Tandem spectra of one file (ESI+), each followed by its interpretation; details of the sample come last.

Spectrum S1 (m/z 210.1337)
75.0444 61 C3H7O2+
83.0493 165 C5H7O+
85.0286 999 C4H5O2+
85.0649 166 C5H9O+
87.0442 281 C4H7O2+
99.0441 311 C5H7O2+
101.0597 101 C5H9O2+
111.0441 105 C6H7O2+
115.0754 57 C6H11O2+
129.0546 81 C6H9O3+
143.0703 238 C7H11O3+
161.0809 418 C7H13O4+
192.1013 83
195.0751 94
Ion formula C8H20NO5+; adduct and structure open. Likely class: Organooxygen compounds. Estimated probability 1.00. RT 1.3 min.

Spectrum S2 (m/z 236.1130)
84.0447 104 C4H6NO+
110.0600 100 C6H8NO+
111.0441 165 C6H7O2+
121.0763 97
126.0551 312 C6H8NO2+
127.0387 95 C6H7O3+
128.0707 129 C6H10NO2+
138.0550 492 C7H8NO2+
144.0657 187 C6H10NO3+
145.0495 241 C6H9O4+
168.0654 213 C8H10NO3+
186.0761 210 C8H12NO4+
201.0759 999 C9H13O5+
204.0866 395 C8H14NO5+
Likely formula C9H17NO6 ([M+H]+, ion C9H18NO6+). Likely class: Organooxygen compounds. Estimated probability 0.90. RT 1.2 min.

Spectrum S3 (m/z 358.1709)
75.0444 715 C3H7O2+
83.0494 152 C5H7O+
85.0286 999 C4H5O2+
87.0442 263 C4H7O2+
97.0286 308 C5H5O2+
99.0442 119 C5H7O2+
101.0600 123 C5H9O2+
111.0443 190 C6H7O2+
127.0392 350 C6H7O3+
129.0547 327 C6H9O3+
145.0497 506 C6H9O4+
147.0654 180 C6H11O4+
159.0653 122 C7H11O4+
163.0604 222 C6H11O5+
Likely formula C13H24O10 ([M+NH4]+, ion C13H28NO10+). Estimated probability 1.00. RT 1.1 min.

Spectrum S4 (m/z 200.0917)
84.0446 236 C4H6NO+
98.0602 513 C5H8NO+
108.0445 424 C6H6NO+
109.0284 260 C6H5O2+
126.0551 609 C6H8NO2+
128.9509 742
135.9455 260
140.0707 782 C7H10NO2+
141.0549 231 C7H9O3+
146.9614 299
158.0813 999 C7H12NO3+
158.9613 291
182.0813 786 C9H12NO3+
200.0912 354 C9H14NO4+ precursor
Ion formula C9H14NO4+; adduct and structure open. Estimated probability 1.00. RT 1.7 min.

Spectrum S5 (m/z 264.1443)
83.0494 493 C5H7O+
84.0446 416 C4H6NO+
85.0286 351 C4H5O2+
86.0602 198 C4H8NO+
104.0706 600 C4H10NO2+
111.0442 916 C6H7O2+
126.0551 999 C6H8NO2+
128.0707 403 C6H10NO2+
129.0547 322 C6H9O3+
146.0813 191 C6H12NO3+
154.0499 199
155.0342 214
214.1073 211 C10H16NO4+
232.1180 690 C10H18NO5+
Likely formula C11H21NO6 ([M+H]+, ion C11H22NO6+). Likely class: Organooxygen compounds. Estimated probability 0.98. RT 1.4 min.

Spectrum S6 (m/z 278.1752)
83.0494 55 C5H7O+
85.0286 74 C4H5O2+
100.0756 18 C5H10NO+
110.0601 16 C6H8NO+
111.0442 103 C6H7O2+
118.0863 111 C5H12NO2+
126.0551 20 C6H8NO2+
128.0708 39 C6H10NO2+
129.0546 60 C6H9O3+
146.0813 26 C6H12NO3+
232.1164 18
246.1341 89
260.1299 16
278.1754 999 C16H24NO3+ precursor
Ion formula C16H24NO3+; adduct and structure open. Estimated probability 0.99. RT 1.6 min.

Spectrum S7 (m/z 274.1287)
84.0445 265 C4H6NO+
86.0965 95 C5H12N+
88.0759 999 C4H10NO+
97.0651 147 C6H9O+
111.0806 95 C7H11O+
139.0755 142 C8H11O2+
144.0656 120 C6H10NO3+
161.0935 141
167.0338 186
171.1013 141 C9H15O3+
214.1084 101 C10H16NO4+
228.1229 223 C11H18NO4+
238.1075 142 C12H16NO4+
256.1169 299
Likely formula C12H19NO6 ([M+H]+, ion C12H20NO6+). Estimated probability 0.85. RT 1.8 min.

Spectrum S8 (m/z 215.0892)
81.0704 36 C6H9+
84.0447 45
93.0103 83
95.0497 33 C6H7O+
99.0445 39 C5H7O2+
107.0857 56 C8H11+
114.0553 58
123.0805 457 C8H11O+
125.0969 45
126.0551 79
156.0654 87
173.0932 35
198.1125 81
215.0889 999 C8H16NaO5+ precursor
Likely formula C8H16O5 ([M+Na]+, ion C8H16NaO5+). Likely class: Organooxygen compounds. This ion alone may not settle the call. Estimated probability 0.92. RT 1.2 min.

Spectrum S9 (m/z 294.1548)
83.0493 344 C5H7O+
84.0445 165 C4H6NO+
85.0287 272 C4H5O2+
110.0603 255 C6H8NO+
111.0442 553 C6H7O2+
126.0549 199 C6H8NO2+
128.0708 719 C6H10NO2+
129.0548 394 C6H9O3+
134.0814 453 C5H12NO3+
138.0550 176 C7H8NO2+
146.0813 345 C6H12NO3+
226.1078 202 C11H16NO4+
244.1183 726 C11H18NO5+
262.1292 999 C11H20NO6+
Ion formula C12H24NO7+; adduct and structure open. Likely class: Organooxygen compounds. Estimated probability 1.00. RT 1.2 min.

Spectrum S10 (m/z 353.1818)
167.0814 60 C8H11N2O2+
184.1078 92 C8H14N3O2+
212.1028 84 C9H14N3O3+
278.1494 20 C14H20N3O3+
290.1497 36 C15H20N3O3+
296.1615 23 C14H22N3O4+
307.1769 144 C15H23N4O3+
308.1611 41 C15H22N3O4+
317.9653 19
325.1873 351 C15H25N4O4+
335.1246 29
335.1690 63
336.1117 18
353.1809 999 C16H25N4O5+ precursor
Ion formula C16H25N4O5+; adduct and structure open. Estimated probability 1.00. RT 1.9 min.

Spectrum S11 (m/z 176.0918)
95.0492 59 C6H7O+
104.0705 54
113.0598 675 C6H9O2+
116.0707 101
123.0442 207 C7H7O2+
141.0547 404 C7H9O3+
159.0654 999 C7H11O4+
Likely formula C7H10O4 ([M+NH4]+, ion C7H14NO4+). Estimated probability 0.92. RT 2.0 min.

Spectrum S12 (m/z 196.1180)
75.0444 154 C3H7O2+
85.0286 196 C4H5O2+
87.0442 999 C4H7O2+
97.0285 96 C5H5O2+
99.0441 58 C5H7O2+
101.0598 142 C5H9O2+
115.0391 159 C5H7O3+
129.0547 159 C6H9O3+
147.0653 281 C6H11O4+
150.0910 40
178.0858 77
Likely formula C7H14O5 ([M+NH4]+, ion C7H18NO5+). Estimated probability 0.95. RT 1.2 min.
Chance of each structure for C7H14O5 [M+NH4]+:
- 2-(dimethoxymethyl)oxolane-3,4-diol, COC(OC)C1OCC(O)C1O 0.04
- 5-(hydroxymethyl)-2,4-dimethoxyoxolan-3-ol, COC1OC(CO)C(OC)C1O 0.03
- 2-(hydroxymethyl)-4,5-dimethoxyoxolan-3-ol, COC1OC(CO)C(O)C1OC 0.03
- none of these 0.90

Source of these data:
Source given for the study: environmental samples
Study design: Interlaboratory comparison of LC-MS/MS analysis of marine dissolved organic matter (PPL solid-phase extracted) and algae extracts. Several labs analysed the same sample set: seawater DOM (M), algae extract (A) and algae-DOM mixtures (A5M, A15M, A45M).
Method: laboratory 1
Extract: PPL solid-phase extraction
Material: algae extract 5% in marine DOM
Dataset: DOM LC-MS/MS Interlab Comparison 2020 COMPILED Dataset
